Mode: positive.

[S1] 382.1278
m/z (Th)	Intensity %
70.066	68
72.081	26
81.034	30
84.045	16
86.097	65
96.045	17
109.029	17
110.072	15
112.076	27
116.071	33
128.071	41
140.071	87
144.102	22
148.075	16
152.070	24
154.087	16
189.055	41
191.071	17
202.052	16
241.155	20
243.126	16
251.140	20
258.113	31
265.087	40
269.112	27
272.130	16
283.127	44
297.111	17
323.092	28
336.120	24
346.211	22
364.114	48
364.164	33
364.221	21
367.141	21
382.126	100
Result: Ion formula probably C21H20NO6+. This ion alone may not settle the call. (p = 0.88). Observed at 8.6 min.
Assigned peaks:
- 382.126: C21H20NO6+ precursor
- 323.092: C19H15O5+ loss of C2H5NO
- 265.087: C17H13O3+
- 258.113: C15H16NO3+
- 243.126: C15H17NO2+•
- 202.052: C11H8NO3+
- 191.071: C11H11O3+
- 189.055: C11H9O3+
- 154.087: C8H12NO2+
- 152.070: C8H10NO2+
- 148.075: C9H10NO+
- 140.071: C7H10NO2+
- 128.071: C6H10NO2+
- 116.071: C5H10NO2+
- 112.076: C6H10NO+
- 109.029: C6H5O2+
- 96.045: C5H6NO+
- 86.097: C5H12N+
- 84.045: C4H6NO+
- 81.034: C5H5O+
- 72.081: C4H10N+
- 70.066: C4H8N+

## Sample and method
Source given for the study: cereal vinegar sediment (food)
Mass spectrometer: Q Exactive HF-X
This injection: method: positive mode, HSS T3, Q Exactive HF-X; material: cereal vinegar sediment; extract: 80% methanol
Study: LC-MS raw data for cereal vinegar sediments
Tags: cereal vinegar sediment, LC-MS
MassIVE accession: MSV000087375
